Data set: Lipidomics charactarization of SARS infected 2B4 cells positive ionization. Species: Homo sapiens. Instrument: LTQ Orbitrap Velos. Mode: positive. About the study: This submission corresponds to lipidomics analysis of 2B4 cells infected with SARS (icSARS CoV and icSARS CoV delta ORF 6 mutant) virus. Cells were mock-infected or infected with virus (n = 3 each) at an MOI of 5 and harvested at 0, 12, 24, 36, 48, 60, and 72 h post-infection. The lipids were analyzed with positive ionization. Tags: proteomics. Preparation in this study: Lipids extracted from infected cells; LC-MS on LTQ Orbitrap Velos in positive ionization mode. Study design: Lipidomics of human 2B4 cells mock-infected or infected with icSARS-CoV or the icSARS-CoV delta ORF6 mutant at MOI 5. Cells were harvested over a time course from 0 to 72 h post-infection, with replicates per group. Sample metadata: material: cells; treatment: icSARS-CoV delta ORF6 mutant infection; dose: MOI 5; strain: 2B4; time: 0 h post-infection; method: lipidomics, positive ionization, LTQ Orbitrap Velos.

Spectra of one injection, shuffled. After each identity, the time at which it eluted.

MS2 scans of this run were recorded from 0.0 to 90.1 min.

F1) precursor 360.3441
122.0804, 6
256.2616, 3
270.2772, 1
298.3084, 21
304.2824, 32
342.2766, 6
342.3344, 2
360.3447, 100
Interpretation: Ion formula C21H46NO3+; adduct and structure open. (p = 0.92). tR 20.9 min.
Ranked candidates for C21H45NO3 [M+H]+: CCCCCCCCCCCCCCCCC[N+]([O-])(CCO)CCO (in silico): 0.12; other: 0.88
Peaks: 122.0804: C4H12NO3+; 256.2616: C16H34NO+; 270.2772: C17H36NO+; 298.3084: C19H40NO+; 304.2824: C17H38NO3+; 342.3344: C21H44NO2+; 360.3447: C21H46NO3+ (precursor)

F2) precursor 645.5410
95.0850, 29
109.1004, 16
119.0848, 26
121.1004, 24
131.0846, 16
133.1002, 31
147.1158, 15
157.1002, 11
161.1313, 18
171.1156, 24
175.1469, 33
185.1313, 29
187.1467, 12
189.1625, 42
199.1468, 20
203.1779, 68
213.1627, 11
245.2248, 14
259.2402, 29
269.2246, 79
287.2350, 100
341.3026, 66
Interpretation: C41H73O5+; most likely C41H72O5 as [M+H]+. No structure assigned. Likely class: Glycerolipids. (p = 1.00). tR 54.1 min.
Peaks: 95.0850: C7H11+; 109.1004: C8H13+; 119.0848: C9H11+; 121.1004: C9H13+; 131.0846: C10H11+; 133.1002: C10H13+; 147.1158: C11H15+; 157.1002: C12H13+; 161.1313: C12H17+; 171.1156: C13H15+; 175.1469: C13H19+; 185.1313: C14H17+; 187.1467: C14H19+; 189.1625: C14H21+; 199.1468: C15H19+; 203.1779: C15H23+; 213.1627: C16H21+; 245.2248: C18H29+; 259.2402: C19H31+; 269.2246: C20H29+; 287.2350: C20H31O+; 341.3026: C21H41O3+

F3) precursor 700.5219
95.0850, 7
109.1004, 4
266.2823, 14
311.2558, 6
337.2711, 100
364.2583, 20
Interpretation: PE O-34:3, C39H74NO7P, [M+H]+ (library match). tR 43.6 min.
Peaks: 95.0850: C7H11+; 109.1004: C8H13+; 266.2823: C18H36N+; 337.2711: C21H37O3+; 364.2583: C18H39NO4P+

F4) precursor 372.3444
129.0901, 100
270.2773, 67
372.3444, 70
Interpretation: Best ion formula, uncertain: C22H46NO3+. (p = 0.88). tR 25.8 min.
Peaks: 129.0901: C7H13O2+; 270.2773: C17H36NO+; 372.3444: C22H46NO3+ (precursor)

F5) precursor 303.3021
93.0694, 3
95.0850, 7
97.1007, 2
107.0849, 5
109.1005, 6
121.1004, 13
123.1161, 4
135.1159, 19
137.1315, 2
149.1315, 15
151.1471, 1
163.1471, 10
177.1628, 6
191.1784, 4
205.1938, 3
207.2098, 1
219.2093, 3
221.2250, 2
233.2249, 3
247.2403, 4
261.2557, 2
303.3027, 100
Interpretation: Ion formula C22H39+; adduct and structure open. (p = 1.00). tR 29.0 min.
Ranked candidates for C22H38 [M+H]+: CCC=CCC=CCC=CCC=CCCCCCCCCC (in silico): 0.11; other: 0.89
Peaks: 93.0694: C7H9+; 95.0850: C7H11+; 97.1007: C7H13+; 107.0849: C8H11+; 109.1005: C8H13+; 121.1004: C9H13+; 123.1161: C9H15+; 135.1159: C10H15+; 137.1315: C10H17+; 149.1315: C11H17+; 151.1471: C11H19+; 163.1471: C12H19+; 177.1628: C13H21+; 191.1784: C14H23+; 205.1938: C15H25+; 207.2098: C15H27+; 219.2093: C16H27+; 221.2250: C16H29+; 233.2249: C17H29+; 247.2403: C18H31+; 261.2557: C19H33+; 303.3027: C22H39+ (precursor)

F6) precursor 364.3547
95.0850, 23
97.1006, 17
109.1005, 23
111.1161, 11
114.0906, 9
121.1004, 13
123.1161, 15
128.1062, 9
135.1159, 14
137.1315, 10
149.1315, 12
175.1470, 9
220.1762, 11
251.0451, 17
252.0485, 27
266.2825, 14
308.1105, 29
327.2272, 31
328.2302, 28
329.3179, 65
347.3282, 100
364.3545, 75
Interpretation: Ion formula C24H46NO+; adduct and structure open. (p = 0.99). tR 21.2 min.
Peaks: 95.0850: C7H11+; 97.1006: C7H13+; 109.1005: C8H13+; 111.1161: C8H15+; 114.0906: C6H12NO+; 121.1004: C9H13+; 123.1161: C9H15+; 128.1062: C7H14NO+; 135.1159: C10H15+; 137.1315: C10H17+; 149.1315: C11H17+; 175.1470: C13H19+; 266.2825: C18H36N+; 329.3179: C24H41+; 347.3282: C24H43O+; 364.3545: C24H46NO+ (precursor)

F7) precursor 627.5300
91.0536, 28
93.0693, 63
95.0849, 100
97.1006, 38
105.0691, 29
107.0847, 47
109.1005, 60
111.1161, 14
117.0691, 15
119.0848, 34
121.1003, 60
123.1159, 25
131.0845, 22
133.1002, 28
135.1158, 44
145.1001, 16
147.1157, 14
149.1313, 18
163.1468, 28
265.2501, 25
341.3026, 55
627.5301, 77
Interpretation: C41H71O4+; most likely C41H72O5 as [M+H-H2O]+. No structure assigned. (p = 0.94). tR 25.5 min.
Peaks: 91.0536: C7H7+; 93.0693: C7H9+; 95.0849: C7H11+; 97.1006: C7H13+; 105.0691: C8H9+; 107.0847: C8H11+; 109.1005: C8H13+; 111.1161: C8H15+; 117.0691: C9H9+; 119.0848: C9H11+; 121.1003: C9H13+; 123.1159: C9H15+; 131.0845: C10H11+; 133.1002: C10H13+; 135.1158: C10H15+; 145.1001: C11H13+; 147.1157: C11H15+; 149.1313: C11H17+; 163.1468: C12H19+; 265.2501: C18H33O+; 341.3026: C21H41O3+; 627.5301: C41H71O4+ (precursor)

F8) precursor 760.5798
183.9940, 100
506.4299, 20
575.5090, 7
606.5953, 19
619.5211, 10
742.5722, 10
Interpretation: Ion formula C42H83NO8P+; adduct and structure open. Likely class: Glycerophospholipids. (p = 0.97). tR 32.6 min.
Peaks: 506.4299: C28H61NO4P+; 742.5722: C42H81NO7P+

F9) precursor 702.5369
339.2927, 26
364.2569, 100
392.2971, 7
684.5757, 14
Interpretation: Ion formula C39H77NO7P+; adduct and structure open. (p = 0.99). tR 50.0 min.
Peaks: 364.2569: C22H36O4+•

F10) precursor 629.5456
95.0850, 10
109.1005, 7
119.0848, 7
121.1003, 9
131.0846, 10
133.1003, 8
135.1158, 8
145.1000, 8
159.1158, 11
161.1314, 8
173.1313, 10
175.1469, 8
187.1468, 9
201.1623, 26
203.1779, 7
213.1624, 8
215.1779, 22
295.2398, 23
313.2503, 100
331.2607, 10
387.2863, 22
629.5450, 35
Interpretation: Ion formula C41H73O4+; adduct and structure open. (p = 1.00). tR 53.8 min.
Peaks: 95.0850: C7H11+; 109.1005: C8H13+; 119.0848: C9H11+; 121.1003: C9H13+; 131.0846: C10H11+; 133.1003: C10H13+; 135.1158: C10H15+; 145.1000: C11H13+; 159.1158: C12H15+; 161.1314: C12H17+; 173.1313: C13H17+; 175.1469: C13H19+; 187.1468: C14H19+; 201.1623: C15H21+; 203.1779: C15H23+; 213.1624: C16H21+; 215.1779: C16H23+; 295.2398: C22H31+; 313.2503: C22H33O+; 331.2607: C22H35O2+; 387.2863: C25H39O3+; 629.5450: C41H73O4+ (precursor)

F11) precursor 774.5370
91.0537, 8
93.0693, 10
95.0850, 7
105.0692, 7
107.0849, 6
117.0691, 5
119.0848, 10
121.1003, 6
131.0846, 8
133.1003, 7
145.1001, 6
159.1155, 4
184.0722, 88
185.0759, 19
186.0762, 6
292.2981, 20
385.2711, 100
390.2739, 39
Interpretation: Ion formula C45H77NO7P+; adduct and structure open. (p = 0.99). tR 41.6 min.
Peaks: 91.0537: C7H7+; 93.0693: C7H9+; 95.0850: C7H11+; 105.0692: C8H9+; 107.0849: C8H11+; 117.0691: C9H9+; 119.0848: C9H11+; 121.1003: C9H13+; 131.0846: C10H11+; 133.1003: C10H13+; 145.1001: C11H13+; 159.1155: C12H15+; 184.0722: C5H15NO4P+; 292.2981: C20H38N+; 385.2711: C25H37O3+; 390.2739: C20H41NO4P+
